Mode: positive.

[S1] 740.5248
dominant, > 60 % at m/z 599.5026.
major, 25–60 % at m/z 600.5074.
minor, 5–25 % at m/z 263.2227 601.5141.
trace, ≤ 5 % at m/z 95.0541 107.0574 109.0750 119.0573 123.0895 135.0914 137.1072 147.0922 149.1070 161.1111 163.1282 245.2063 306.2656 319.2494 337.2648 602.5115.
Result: PE 36:4, C41H74NO8P, [M+H]+; phosphatidylethanolamine by its class-specific fragments. RT 5.4 min.
Fragment ions: 599.5026 C39H67O4+; 319.2494 C17H35O5+; 306.2656 C16H36NO4+; 263.2227 C14H31O4+

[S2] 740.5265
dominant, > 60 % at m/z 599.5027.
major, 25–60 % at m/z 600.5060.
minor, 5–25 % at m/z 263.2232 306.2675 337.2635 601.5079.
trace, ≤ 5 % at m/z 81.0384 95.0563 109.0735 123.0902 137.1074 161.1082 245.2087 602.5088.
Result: Level 3: PE 36:4 | C41H74NO8P | [M+H]+. RT 6.0 min.
Fragment ions: 599.5027 C39H67O4+; 263.2232 C17H29NO+•

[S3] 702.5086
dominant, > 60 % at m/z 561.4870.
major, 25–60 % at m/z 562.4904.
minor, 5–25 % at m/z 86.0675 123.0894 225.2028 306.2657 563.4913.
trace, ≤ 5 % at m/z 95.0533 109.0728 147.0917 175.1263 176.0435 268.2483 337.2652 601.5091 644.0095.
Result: Level 3: PE 33:2 | C38H72NO8P | [M+H]+. Sum composition; the individual chains are not resolved. RT 6.1 min.
Fragment ions: 561.4870 C36H65O4+

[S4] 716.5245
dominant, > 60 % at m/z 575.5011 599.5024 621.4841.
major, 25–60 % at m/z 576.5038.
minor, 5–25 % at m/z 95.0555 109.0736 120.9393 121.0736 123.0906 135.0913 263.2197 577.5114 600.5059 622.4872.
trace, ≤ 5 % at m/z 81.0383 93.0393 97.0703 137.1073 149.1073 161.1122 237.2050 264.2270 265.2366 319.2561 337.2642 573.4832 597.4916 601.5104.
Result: phosphatidylethanolamine; PE 34:2; C39H74NO8P; [M+H]+. RT 6.8 min.
Fragment ions: 621.4841 C34H70O7P+ loss of C5H5NO; 575.5011 C37H67O4+

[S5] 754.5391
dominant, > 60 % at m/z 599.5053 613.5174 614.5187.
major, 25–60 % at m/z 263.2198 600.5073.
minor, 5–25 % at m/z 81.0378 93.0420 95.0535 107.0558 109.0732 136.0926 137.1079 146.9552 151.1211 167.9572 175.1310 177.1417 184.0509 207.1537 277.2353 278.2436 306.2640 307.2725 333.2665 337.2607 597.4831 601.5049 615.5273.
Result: Lipid: PE 37:4 (C42H76NO8P, [M+H]+). RT 6.8 min.
Fragment ions: 613.5174 C40H69O4+; 599.5053 C39H67O4+; 597.4831 C32H70O7P+; 337.2607 C20H35NO3+•; 333.2665 C21H35NO2+•; 306.2640 C16H36NO4+; 184.0509 C12H8O2+•

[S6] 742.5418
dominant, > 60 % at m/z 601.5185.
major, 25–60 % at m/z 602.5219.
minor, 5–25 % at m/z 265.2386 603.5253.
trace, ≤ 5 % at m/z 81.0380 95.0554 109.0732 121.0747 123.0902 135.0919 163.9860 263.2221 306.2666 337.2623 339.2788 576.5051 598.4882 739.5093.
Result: PE 36:3, C41H76NO8P, [M+H]+; phosphatidylethanolamine by its class-specific fragments. RT 6.9 min.
Fragment ions: 601.5185 C39H69O4+; 263.2221 C14H31O4+

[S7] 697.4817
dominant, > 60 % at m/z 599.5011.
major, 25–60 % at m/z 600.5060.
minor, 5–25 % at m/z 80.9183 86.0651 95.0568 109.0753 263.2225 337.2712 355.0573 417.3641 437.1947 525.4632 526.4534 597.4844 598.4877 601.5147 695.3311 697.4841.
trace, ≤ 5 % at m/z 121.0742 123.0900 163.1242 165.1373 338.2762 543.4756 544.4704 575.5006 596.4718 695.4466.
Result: C39H70O8P+; most likely C39H69O8P as [M+H]+. No structure assigned. Likely class: Glycerophospholipids. (p = 0.92). RT 7.0 min.
Fragment ions: 697.4841 C39H70O8P+ precursor; 599.5011 C39H67O4+ loss of H3PO4; 597.4844 C39H65O4+ loss of H5O4P; 575.5006 C37H67O4+; 543.4756 C36H63O3+; 263.2225 C14H31O4+

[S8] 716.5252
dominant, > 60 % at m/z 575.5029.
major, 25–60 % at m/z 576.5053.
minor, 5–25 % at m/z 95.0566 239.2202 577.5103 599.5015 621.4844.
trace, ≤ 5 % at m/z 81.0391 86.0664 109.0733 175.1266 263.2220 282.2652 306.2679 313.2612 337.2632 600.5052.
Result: Fragments are those of a phosphatidylethanolamine. Mass fits PE 34:2, C39H74NO8P, as [M+H]+. Only the total of carbons and double bonds is known. RT 7.4 min.
Fragment ions: 621.4844 C34H70O7P+ loss of C5H5NO; 575.5029 C37H67O4+

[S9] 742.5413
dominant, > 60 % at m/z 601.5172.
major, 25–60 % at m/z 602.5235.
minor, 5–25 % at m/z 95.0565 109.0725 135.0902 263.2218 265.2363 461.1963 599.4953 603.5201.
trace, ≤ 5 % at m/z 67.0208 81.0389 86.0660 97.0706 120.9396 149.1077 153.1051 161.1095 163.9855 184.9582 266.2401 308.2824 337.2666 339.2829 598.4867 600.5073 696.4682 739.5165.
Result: [M+H]+ of PE 36:3, C41H76NO8P (rule-based lipid annotation). RT 7.5 min.
Fragment ions: 601.5172 C39H69O4+; 263.2218 C14H31O4+

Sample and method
MS platform: impact HD
Study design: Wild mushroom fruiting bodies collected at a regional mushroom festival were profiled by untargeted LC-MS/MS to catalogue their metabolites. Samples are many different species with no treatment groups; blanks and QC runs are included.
Sample: run type: pooled QC
Title: Mount Pisgah Mushrooms 2019 Samples
